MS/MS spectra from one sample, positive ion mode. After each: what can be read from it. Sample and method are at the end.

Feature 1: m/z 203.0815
57.0346 | 4 <C3H5O+ (C8H6N2O lost)>
60.0455 | 3 <C2H6NO+ (C9H5NO lost)>
71.0502 | 2 <C4H7O+ (C7H4N2O lost)>
73.0658 | 14
85.0292 | 7 <C4H5O2+ (C7H6N2 lost)>
85.0656 | 3
101.0240 | 9
101.0604 | 12
111.0446 | 3 <C6H7O2+ (C5H4N2 lost)>
113.0602 | 3
116.1074 | 3
129.0551 | 8
161.0711 | 40 <C9H9N2O+ (C2H2O lost)>
162.0549 | 4 <C9H8NO2+ (C2H3N lost)>
162.0742 | 4
162.1124 | 3
185.0707 | 8 <C11H9N2O+ (H2O lost)>
203.0816 | 100 <C11H11N2O2+ precursor>
Likely formula C11H10N2O2 ([M+H]+, ion C11H11N2O2+). RT = 3.1 min

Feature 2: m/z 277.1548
73.0658 | 43 <C4H9O+>
79.0222 | 20
86.0972 | 41 <C5H12N+ (C10H9NO3 lost)>
101.0605 | 16 <C5H9O2+ (C10H12N2O lost)>
107.0498 | 31 <C7H7O+ (C8H14N2O2 lost)>
120.0812 | 62 <C8H10N+ (C7H11NO3 lost)>
136.0761 | 100 <C8H10NO+ (C7H11NO2 lost)>
143.0706 | 66
171.1130 | 23 <C8H15N2O2+ (C7H6O lost)>
204.1385 | 12 <C13H18NO+ (C2H3NO2 lost)>
231.0146 | 88
232.0179 | 11
249.1598 | 17 <C14H21N2O2+ (CO lost)>
258.1337 | 16
259.0093 | 33
261.0761 | 14
261.1224 | 12
277.1544 | 24 <C15H21N2O3+ precursor>
Likely formula C15H20N2O3 ([M+H]+, ion C15H21N2O3+). RT = 3.1 min

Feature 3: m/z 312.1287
73.0658 | 23 <C4H9O+>
79.0222 | 4
101.0604 | 5 <C5H9O2+>
117.0551 | 7 <C5H9O3+ (C6H13NO6 lost)>
125.0215 | 5
138.0553 | 4 <C7H8NO2+ (C4H14O7 lost)>
143.0707 | 100
144.0739 | 8
159.0654 | 10 <C7H11O4+ (C4H11NO5 lost)>
167.0815 | 5
171.0658 | 3
185.0425 | 3
187.0605 | 4 <C8H11O5+ (C3H11NO4 lost)>
189.0763 | 16 <C8H13O5+ (C3H9NO4 lost)>
202.1071 | 4
224.0894 | 14
225.0733 | 4
296.1103 | 3
Ion formula C11H22NO9+; adduct and structure open. This ion alone may not settle the call. RT = 3.1 min

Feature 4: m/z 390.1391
57.0710 | 7 <C4H9+>
71.0866 | 14 <C5H11+>
73.0658 | 12 <C4H9O+>
101.0605 | 23 <C5H9O2+>
115.0757 | 4 <C6H11O2+>
123.0444 | 4 <C7H7O2+>
133.0288 | 5 <C8H5O2+>
143.0706 | 19
149.0235 | 100 <C8H5O3+>
151.0391 | 11 <C8H7O3+>
167.0340 | 47 <C8H7O4+>
168.0375 | 4
177.0185 | 9 <C9H5O4+>
195.0292 | 32 <C9H7O5+ (C7H17NO5 lost)>
196.0329 | 3
273.0588 | 3
Likely formula C16H20O10 ([M+NH4]+, ion C16H24NO10+). RT = 3.1 min

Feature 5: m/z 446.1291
73.0658 | 22 <C4H9O+>
101.0605 | 12 <C5H9O2+>
107.0498 | 100 <C7H7O+>
115.0758 | 27 <C6H11O2+>
117.0553 | 13 <C5H9O3+>
123.0446 | 7 <C7H7O2+>
135.0446 | 22 <C8H7O2+>
143.0706 | 18
145.0500 | 24 <C6H9O4+>
151.0392 | 81 <C8H7O3+>
161.0234 | 24 <C9H5O3+>
173.0455 | 7 <C7H9O5+>
179.0341 | 40 <C9H7O4+>
211.1454 | 7
243.0874 | 7 <C11H15O6+>
251.0919 | 7 <C13H15O5+ (C5H9NO7 lost)>
359.0687 | 8
429.1479 | 7
Formula only (level 4): ion C18H24NO12+; adduct uncertain. RT = 3.1 min

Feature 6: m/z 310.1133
57.0346 | 7 <C3H5O+>
73.0658 | 15 <C4H9O+>
79.0222 | 5
101.0605 | 4 <C5H9O2+>
111.0447 | 3
117.0551 | 100 <C5H9O3+ (C6H11NO6 lost)>
118.0584 | 5
129.0551 | 7 <C6H9O3+ (C5H11NO6 lost)>
135.0656 | 34 <C5H11O4+ (C6H9NO5 lost)>
143.0706 | 49
145.0498 | 7 <C6H9O4+ (C5H11NO5 lost)>
159.0654 | 14 <C7H11O4+ (C4H9NO5 lost)>
163.0755 | 3
181.0864 | 4
187.0603 | 9 <C8H11O5+ (C3H9NO4 lost)>
189.0761 | 6 <C8H13O5+ (C3H7NO4 lost)>
242.9951 | 6
291.0836 | 4
Likely formula C11H16O9 ([M+NH4]+, ion C11H20NO9+). RT = 3.1 min

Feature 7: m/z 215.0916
57.0346 | 15 <C3H5O+ (C7H10O4 lost)>
67.0552 | 16 <C5H7+ (C5H8O5 lost)>
73.0658 | 27 <C4H9O+ (C6H6O4 lost)>
83.0500 | 17 <C5H7O+ (C5H8O4 lost)>
86.0608 | 13
86.0972 | 26
87.0449 | 34 <C4H7O2+ (C6H8O3 lost)>
101.0604 | 53 <C5H9O2+ (C5H6O3 lost)>
103.0396 | 36 <C4H7O3+ (C6H8O2 lost)>
111.0445 | 70 <C6H7O2+ (C4H8O3 lost)>
115.0394 | 17 <C5H7O3+ (C5H8O2 lost)>
115.0757 | 18 <C6H11O2+ (C4H4O3 lost)>
128.1075 | 26
129.0551 | 100 <C6H9O3+ (C4H6O2 lost)>
131.0343 | 23 <C5H7O4+ (C5H8O lost)>
155.0703 | 18 <C8H11O3+ (C2H4O2 lost)>
171.0653 | 18 <C8H11O4+ (C2H4O lost)>
173.0447 | 10 <C7H9O5+ (C3H6 lost)>
Precursor ion composition C10H15O5+; no structure assigned. RT = 3.2 min

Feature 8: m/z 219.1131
73.0658 | 4
88.0401 | 5 <C3H6NO2+ (C9H9N lost)>
103.0396 | 7
111.0446 | 5 <C6H7O2+ (C6H8N2 lost)>
115.0759 | 4
120.0812 | 3
129.0551 | 7
133.0322 | 3
146.0272 | 5
159.0918 | 94 <C10H11N2+ (C2H4O2 lost)>
160.0758 | 100 <C10H10NO+ (C2H5NO lost)>
161.0793 | 11
174.0586 | 27
177.1025 | 78 <C10H13N2O+ (C2H2O lost)>
178.1061 | 9
201.1025 | 29 <C12H13N2O+ (H2O lost)>
202.1061 | 4
219.1131 | 23 <C12H15N2O2+ precursor>
Likely formula C12H14N2O2 ([M+H]+, ion C12H15N2O2+). RT = 3.2 min

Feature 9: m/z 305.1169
73.0658 | 14 <C4H9O+>
86.0972 | 28 <C5H12N+>
100.0223 | 10 <C4H6NS+>
101.0604 | 6 <C5H9O2+>
115.0759 | 4 <C6H11O2+ (C6H10N2O3S lost)>
129.0551 | 4 <C6H9O3+ (C6H12N2O2S lost)>
132.1024 | 25 <C6H14NO2+ (C6H7NO3S lost)>
143.0706 | 26
146.0273 | 28 <C5H8NO2S+ (C7H13NO3 lost)>
172.0793 | 23 <C8H14NOS+ (C4H7NO4 lost)>
183.0658 | 6 <C9H11O4+ (C3H10N2OS lost)>
183.0917 | 6
213.1059 | 50 <C10H17N2OS+ (C2H4O4 lost)>
214.1086 | 6
242.0802 | 3
259.1112 | 100 <C11H19N2O3S+ (CH2O2 lost)>
260.1147 | 14
305.1171 | 5 <C12H21N2O5S+ precursor>
Likely formula C12H20N2O5S ([M+H]+, ion C12H21N2O5S+). RT = 3.4 min

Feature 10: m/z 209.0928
86.0972 | 4
120.0813 | 100 <C8H10N+ (C2H3NO3 lost)>
121.0845 | 9
149.0598 | 4
163.0866 | 5 <C9H11N2O+ (CH2O2 lost)>
166.0863 | 30 <C9H12NO2+ (HNCO lost)>
167.0898 | 4
Ion formula C10H13N2O3+; adduct and structure open. RT = 3.6 min

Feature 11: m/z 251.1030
70.0297 | 17 <C3H4NO+ (C9H11NO3 lost)>
73.0658 | 29 <C4H9O+ (C8H6N2O3 lost)>
88.0401 | 52 <C3H6NO2+ (C9H9NO2 lost)>
94.0659 | 49 <C6H8N+ (C6H7NO4 lost)>
105.0376 | 44
121.0289 | 27 <C7H5O2+ (C5H10N2O2 lost)>
130.0503 | 32 <C5H8NO3+ (C7H7NO lost)>
136.0761 | 100 <C8H10NO+ (C4H5NO3 lost)>
143.0706 | 77
146.0603 | 92 <C9H8NO+ (C3H7NO3 lost)>
151.0391 | 17 <C8H7O3+ (C4H8N2O lost)>
158.0449 | 43 <C6H8NO4+ (C6H7N lost)>
165.0547 | 50 <C9H9O3+ (C3H6N2O lost)>
174.0552 | 58 <C10H8NO2+ (C2H7NO2 lost)>
181.0862 | 18 <C10H13O3+ (C2H2N2O lost)>
182.0814 | 60 <C9H12NO3+ (C3H3NO lost)>
192.0658 | 45 <C10H10NO3+ (C2H5NO lost)>
211.1443 | 25
Likely formula C12H14N2O4 ([M+H]+, ion C12H15N2O4+). RT = 3.7 min

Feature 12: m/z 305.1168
73.0658 | 19 <C4H9O+>
86.0972 | 27 <C5H12N+>
100.0222 | 12 <C4H6NS+>
101.0604 | 7 <C5H9O2+>
116.0711 | 10 <C5H10NO2+ (C7H11NO3S lost)>
120.0812 | 6 <C8H10N+ (C4H11NO5S lost)>
121.0652 | 6 <C8H9O+ (C4H12N2O4S lost)>
129.0549 | 7 <C6H9O3+ (C6H12N2O2S lost)>
132.1023 | 26 <C6H14NO2+ (C6H7NO3S lost)>
143.0706 | 39
145.0513 | 8
146.0272 | 27 <C5H8NO2S+ (C7H13NO3 lost)>
172.0792 | 20 <C8H14NOS+ (C4H7NO4 lost)>
183.0656 | 7 <C9H11O4+ (C3H10N2OS lost)>
213.1058 | 47 <C10H17N2OS+ (C2H4O4 lost)>
214.1092 | 5
259.1111 | 100 <C11H19N2O3S+ (CH2O2 lost)>
260.1144 | 14
Likely formula C12H20N2O5S ([M+H]+, ion C12H21N2O5S+). Likely class: Carboxylic acids and derivatives. RT = 3.7 min

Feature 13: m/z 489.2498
70.0661 | 21 <C4H8N+>
73.0659 | 9 <C4H9O+>
86.0972 | 7 <C5H12N+>
101.0603 | 5 <C5H9O2+>
107.0498 | 9 <C7H7O+>
115.0758 | 21 <C6H11O2+>
117.0547 | 3
120.0813 | 11 <C8H10N+>
130.1596 | 8 <C8H20N+>
143.0707 | 14
151.0394 | 5 <C8H7O3+>
211.1446 | 16 <C11H19N2O2+>
217.1339 | 6 <C13H17N2O+>
244.0952 | 5
245.1286 | 100 <C14H17N2O2+>
246.1318 | 16
255.0479 | 4
301.0869 | 4 <C20H13O3+ (C8H20N4O lost)>
Ion formula C28H33N4O4+; adduct and structure open. RT = 3.7 min

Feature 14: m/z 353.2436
69.0709 | 20 <C5H9+>
73.0658 | 27 <C4H9O+>
84.0816 | 19 <C5H10N+>
86.0972 | 26 <C5H12N+>
101.0605 | 19 <C5H9O2+>
115.0758 | 28 <C6H11O2+>
117.0551 | 47 <C5H9O3+>
120.0814 | 14 <C8H10N+>
132.1024 | 55 <C6H14NO2+>
143.0707 | 73
161.1326 | 100 <C12H17+ (C7H16N2O4 lost)>
162.1360 | 14
178.1593 | 16 <C12H20N+ (C7H13NO4 lost)>
179.1434 | 21 <C12H19O+ (C7H14N2O3 lost)>
181.1337 | 21 <C10H17N2O+ (C9H16O3 lost)>
187.0605 | 20
239.0530 | 18
335.2332 | 18 <C19H31N2O3+ (H2O lost)>
Likely formula C19H32N2O4 ([M+H]+, ion C19H33N2O4+). RT = 4.2 min

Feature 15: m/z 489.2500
70.0662 | 25 <C4H8N+>
73.0658 | 14 <C4H9O+>
86.0972 | 7 <C5H12N+>
101.0607 | 8 <C5H9O2+>
107.0499 | 6 <C7H7O+>
115.0759 | 9 <C6H11O2+>
120.0815 | 19 <C8H10N+>
143.0707 | 38
151.0391 | 16 <C8H7O3+>
161.0240 | 5 <C9H5O3+>
179.0352 | 7
189.0760 | 11
220.0646 | 13 <C14H8N2O+•>
245.1288 | 100 <C14H17N2O2+>
246.1320 | 13
255.0469 | 6
257.0994 | 5
301.0872 | 8 <C20H13O3+ (C8H20N4O lost)>
Ion formula C28H33N4O4+; adduct and structure open. RT = 4.2 min

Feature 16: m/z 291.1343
70.0661 | 10 <C4H8N+>
73.0658 | 6 <C4H9O+>
98.0608 | 100 <C5H8NO+ (C10H11NO3 lost)>
99.0639 | 5
101.0604 | 4 <C5H9O2+ (C10H10N2O2 lost)>
117.0550 | 5 <C5H9O3+ (C10H10N2O lost)>
126.0555 | 69 <C6H8NO2+ (C9H11NO2 lost)>
127.0589 | 5
143.0706 | 11
245.1281 | 8
Likely formula C15H18N2O4 ([M+H]+, ion C15H19N2O4+). Likely class: Carboxylic acids and derivatives. RT = 4.3 min.
Possible structures for C15H18N2O4 [M+H]+ (probability): O=CN1CCCC1C(=O)NC(Cc1ccccc1)C(=O)O (in silico) 13%; O=C(CN1CCCC1=O)NC(Cc1ccccc1)C(=O)O 5%; none of these 82%

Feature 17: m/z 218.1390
71.0501 | 9 <C4H7O+ (C6H13NO3 lost)>
72.0818 | 100 <C4H10N+ (C6H10O4 lost)>
73.0658 | 32 <C4H9O+ (C6H11NO3 lost)>
83.0500 | 9 <C5H7O+ (C5H13NO3 lost)>
86.0972 | 35 <C5H12N+ (C5H8O4 lost)>
87.0449 | 9 <C4H7O2+ (C6H13NO2 lost)>
101.0604 | 14 <C5H9O2+ (C5H11NO2 lost)>
111.0445 | 30 <C6H7O2+ (C4H13NO2 lost)>
115.0758 | 61 <C6H11O2+ (C4H9NO2 lost)>
117.0549 | 11 <C5H9O3+ (C5H11NO lost)>
118.0867 | 51 <C5H12NO2+ (C5H8O2 lost)>
120.0812 | 10 <C8H10N+ (C2H10O4 lost)>
129.0551 | 49 <C6H9O3+ (C4H11NO lost)>
143.0706 | 10
144.0657 | 12 <C6H10NO3+ (C4H10O lost)>
172.1333 | 68 <C9H18NO2+ (CH2O2 lost)>
174.1277 | 14
205.1590 | 24
Ion formula C10H20NO4+; adduct and structure open. RT = 4.8 min

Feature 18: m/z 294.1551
73.0658 | 43 <C4H9O+>
95.0864 | 25 <C7H11+ (C5H13NO7 lost)>
101.0604 | 50 <C5H9O2+ (C7H15NO5 lost)>
107.0497 | 15 <C7H7O+ (C5H17NO6 lost)>
109.1018 | 30 <C8H13+ (C4H11NO7 lost)>
115.0758 | 31 <C6H11O2+ (C6H13NO5 lost)>
117.0551 | 18 <C5H9O3+ (C7H15NO4 lost)>
120.0813 | 29
121.0289 | 20 <C7H5O2+ (C5H19NO5 lost)>
143.0707 | 100
143.1070 | 12 <C8H15O2+ (C4H9NO5 lost)>
145.0499 | 14 <C6H9O4+ (C6H15NO3 lost)>
155.0680 | 18
159.0654 | 55 <C7H11O4+ (C5H13NO3 lost)>
166.0863 | 11 <C9H12NO2+ (C3H12O5 lost)>
171.1018 | 19 <C9H15O3+ (C3H9NO4 lost)>
255.1204 | 52
292.2024 | 16
Ion formula C12H24NO7+; adduct and structure open. RT = 4.9 min

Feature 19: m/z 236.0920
73.0658 | 7 <C4H9O+ (C8H5NO3 lost)>
101.0604 | 7 <C5H9O2+ (C7H5NO2 lost)>
105.0380 | 3
107.0497 | 10 <C7H7O+ (C5H7NO3 lost)>
162.0551 | 100 <C9H8NO2+ (C3H6O2 lost)>
163.0583 | 11
190.0502 | 12 <C10H8NO3+ (C2H6O lost)>
Likely formula C12H13NO4 ([M+H]+, ion C12H14NO4+). RT = 5.1 min.
Possible structures for C12H13NO4 [M+H]+ (probability): CCOC(=O)CC1C(=O)Nc2ccc(O)cc21 (in silico) 11%; none of these 89%

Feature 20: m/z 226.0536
86.0609 | 7 <C4H8NO+ (C6H4O2S lost)>
86.0972 | 18
111.9849 | 3
115.0758 | 28
130.0503 | 3
153.0548 | 4 <C8H9O3+ (C2H3NS lost)>
164.0833 | 5
180.0481 | 100 <C9H10NOS+ (CH2O2 lost)>
181.0514 | 11
181.1339 | 4
182.0433 | 3
226.0533 | 16 <C10H12NO3S+ precursor>
C10H12NO3S+ fits the precursor and fragments; [M+H]+ of C10H11NO3S. Structure not assigned. RT = 5.2 min

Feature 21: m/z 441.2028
70.0661 | 11 <C4H8N+>
73.0658 | 5 <C4H9O+>
86.0972 | 6 <C5H12N+>
101.0605 | 7 <C5H9O2+>
115.0757 | 11 <C6H11O2+>
117.0551 | 4
143.0706 | 13
145.0287 | 8 <C9H5O2+>
145.0494 | 4
177.0549 | 100 <C10H9O3+ feruloyl acylium>
178.0583 | 10
248.1282 | 5 <C14H18NO3+ from *CCCCNC(=O)C=Cc1ccc(O)c(OC)c1>
265.1546 | 24 <C14H21N2O3+ from *NCCCCNC(=O)C=Cc1ccc(O)c(OC)c1>
266.1575 | 3
Diferuloyl putrescine, COc1cc(C=CC(=O)NCCCCNC(=O)C=Cc2ccc(O)c(OC)c2)ccc1O; C24H28N2O6, [M+H]+. No standard was run. RT = 5.3 min.
Possible structures for C24H28N2O6 [M+H]+ (probability): Diferuloyl putrescine, COc1cc(C=CC(=O)NCCCCNC(=O)C=Cc2ccc(O)c(OC)c2)ccc1O 91%; none of these 9%

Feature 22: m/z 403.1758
73.0658 | 10 <C4H9O+>
100.1128 | 10
101.0604 | 14 <C5H9O2+>
107.0498 | 13 <C7H7O+>
135.0445 | 10 <C8H7O2+>
151.0392 | 56 <C8H7O3+>
171.1017 | 8 <C9H15O3+>
179.0342 | 17 <C9H7O4+>
241.1583 | 8
269.1536 | 10 <C18H21O2+ (C4H6O5 lost)>
283.1333 | 8 <C18H19O3+ (C4H8O4 lost)>
311.1646 | 17 <C20H23O3+ (C2H4O4 lost)>
329.1748 | 28 <C20H25O4+ (C2H2O3 lost)>
339.1595 | 25 <C21H23O4+ (CH2O2 + H2O lost)>
357.1698 | 100 <C21H25O5+ (CH2O2 lost)>
358.1730 | 25
375.1805 | 8 <C21H27O6+ (CO lost)>
385.1646 | 8 <C22H25O6+ (H2O lost)>
Level 4: C22H27O7+. RT = 5.5 min

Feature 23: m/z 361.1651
73.0658 | 21 <C4H9O+>
101.0604 | 17 <C5H9O2+>
115.0758 | 19 <C6H11O2+>
129.0551 | 24 <C6H9O3+>
143.0708 | 37
225.1638 | 21 <C17H21+ (C3H4O6 lost)>
241.1587 | 21 <C17H21O+ (C3H4O5 lost)>
269.1537 | 100 <C18H21O2+ (C2H4O4 lost)>
270.1571 | 23
271.1694 | 24 <C18H23O2+ (C2H2O4 lost)>
287.1645 | 81 <C18H23O3+ (C2H2O3 lost)>
297.1490 | 22 <C19H21O3+ (CH2O2 + H2O lost)>
299.0554 | 24
315.0501 | 40
315.1593 | 18 <C19H23O4+ (CH2O2 lost)>
317.0661 | 20
325.0349 | 17
343.0450 | 24
Ion formula C20H25O6+; adduct and structure open. RT = 5.6 min

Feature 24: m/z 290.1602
71.0866 | 30 <C5H11+>
73.0658 | 76 <C4H9O+>
85.0292 | 35 <C4H5O2+>
101.0605 | 72 <C5H9O2+ (C8H15NO4 lost)>
105.0706 | 51 <C8H9+ (C5H15NO6 lost)>
112.0762 | 28 <C6H10NO+ (C7H14O5 lost)>
114.0554 | 26 <C5H8NO2+ (C8H16O4 lost)>
115.0758 | 44 <C6H11O2+ (C7H13NO4 lost)>
129.0551 | 39 <C6H9O3+ (C7H15NO3 lost)>
132.0660 | 83 <C5H10NO3+ (C8H14O3 lost)>
143.0707 | 100
174.0764 | 43 <C7H12NO4+ (C6H12O2 lost)>
185.0812 | 44 <C9H13O4+ (C4H11NO2 lost)>
202.1441 | 96 <C10H20NO3+ (C3H4O3 lost)>
226.1441 | 34 <C12H20NO3+ (CH2O2 + H2O lost)>
228.1595 | 25 <C12H22NO3+ (CH2O3 lost)>
230.0814 | 30
248.1494 | 78 <C11H22NO5+ (C2H2O lost)>
Likely formula C13H23NO6 ([M+H]+, ion C13H24NO6+). RT = 5.9 min

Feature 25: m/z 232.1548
69.0709 | 6 <C5H9+ (C6H13NO4 lost)>
72.0818 | 57 <C4H10N+ (C7H12O4 lost)>
73.0658 | 32 <C4H9O+ (C7H13NO3 lost)>
79.0552 | 9 <C6H7+ (C5H15NO4 lost)>
81.0708 | 11 <C6H9+ (C5H13NO4 lost)>
86.0972 | 100 <C5H12N+ (C6H10O4 lost)>
87.1004 | 6
89.0241 | 5 <C3H5O3+ (C8H17NO lost)>
97.0656 | 11 <C6H9O+ (C5H13NO3 lost)>
115.0758 | 10 <C6H11O2+ (C5H11NO2 lost)>
118.0867 | 36 <C5H12NO2+ (C6H10O2 lost)>
125.0602 | 9 <C7H9O2+ (C4H13NO2 lost)>
132.1023 | 35 <C6H14NO2+ (C5H8O2 lost)>
143.0706 | 80
144.0657 | 14 <C6H10NO3+ (C5H12O lost)>
146.0273 | 4
186.1492 | 70 <C10H20NO2+ (CH2O2 lost)>
187.1527 | 9
Ion formula C11H22NO4+; adduct and structure open. Likely class: Carboxylic acids and derivatives. RT = 5.9 min

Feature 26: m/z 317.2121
73.0658 | 17 <C4H9O+>
86.0973 | 8
101.0605 | 12 <C5H9O2+>
105.0705 | 8 <C8H9+>
115.0758 | 8 <C6H11O2+>
130.0504 | 9
137.0965 | 29 <C9H13O+ (C11H16O2 lost)>
143.0707 | 23
173.0602 | 9 <C11H9O2+ (C9H20O lost)>
225.1639 | 7 <C17H21+ (C3H8O3 lost)>
243.1746 | 11 <C17H23O+ (C3H6O2 lost)>
243.2109 | 33 <C18H27+ (C2H2O3 lost)>
253.1952 | 17 <C19H25+ (CH2O2 + H2O lost)>
271.2057 | 100 <C19H27O+ (CH2O2 lost)>
272.2090 | 23
299.2009 | 52 <C20H27O2+ (H2O lost)>
300.2043 | 12
317.2122 | 11 <C20H29O3+ precursor>
Ion formula C20H29O3+; adduct and structure open. RT = 6.0 min

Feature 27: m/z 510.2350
73.0658 | 4
86.0974 | 3
101.0605 | 5 <C5H9O2+>
115.0759 | 6 <C6H11O2+>
117.0549 | 5 <C5H9O3+>
133.0651 | 4
135.0809 | 43 <C9H11O+>
136.0846 | 4
143.0709 | 7
145.0501 | 4
173.0963 | 45 <C12H13O+>
174.1000 | 7
191.0549 | 9 <C7H11O6+>
191.1070 | 5 <C12H15O2+>
209.1175 | 100 <C12H17O3+>
210.1210 | 13
307.1182 | 5 <C16H19O6+>
325.1282 | 14 <C16H21O7+ (C9H15NO3 lost)>
Likely formula C25H32O10 ([M+NH4]+, ion C25H36NO10+). RT = 6.1 min

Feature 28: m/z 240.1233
73.0657 | 12 <C4H9O+ (C8H9NO3 lost)>
83.0500 | 8 <C5H7O+ (C7H11NO3 lost)>
101.0604 | 9 <C5H9O2+ (C7H9NO2 lost)>
105.0706 | 37 <C8H9+ (C4H9NO4 lost)>
109.0289 | 14 <C6H5O2+ (C6H13NO2 lost)>
109.0654 | 8 <C7H9O+ (C5H9NO3 lost)>
115.0759 | 7 <C6H11O2+ (C6H7NO2 lost)>
127.0759 | 12 <C7H11O2+ (C5H7NO2 lost)>
137.0602 | 9 <C8H9O2+ (C4H9NO2 lost)>
151.0755 | 11 <C9H11O2+ (C3H7NO2 lost)>
159.0807 | 6 <C11H11O+ (CH7NO3 lost)>
169.0862 | 13 <C9H13O3+ (C3H5NO lost)>
177.0913 | 77 <C11H13O2+ (CH5NO2 lost)>
178.0948 | 10
196.1337 | 16 <C11H18NO2+ (CO2 lost)>
205.0863 | 100 <C12H13O3+ (H2O + NH3 lost)>
206.0897 | 14
223.0965 | 34 <C12H15O4+ (NH3 lost)>
Likely formula C12H14O4 ([M+NH4]+, ion C12H18NO4+). RT = 6.3 min

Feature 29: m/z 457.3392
72.0818 | 85 <C4H10N+>
86.0972 | 80 <C5H12N+>
101.0605 | 10 <C5H9O2+>
115.0758 | 13 <C6H11O2+>
120.0812 | 10 <C8H10N+>
143.0706 | 19
151.0392 | 21 <C8H7O3+>
158.0602 | 20 <C10H8NO+>
179.0345 | 12 <C9H7O4+>
185.1651 | 18 <C10H21N2O+>
199.1810 | 94 <C11H23N2O+>
200.1841 | 13
213.1598 | 22 <C11H21N2O2+>
215.1180 | 20 <C13H15N2O+>
227.1754 | 100 <C12H23N2O2+>
228.1787 | 13
231.1703 | 49 <C11H23N2O3+>
331.1293 | 20
Likely formula C23H44N4O5 ([M+H]+, ion C23H45N4O5+). RT = 6.3 min

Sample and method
Organism or sample type: Fusarium fujikuroi
Instrument: Q Exactive
Treatment: conditioned medium of R. solanacearum GMI1000 (ralsolamycin producer)
Material: culture extract
Medium: high-nitrogen ICI medium (60 mM NH4NO3)
Title: Fusarium
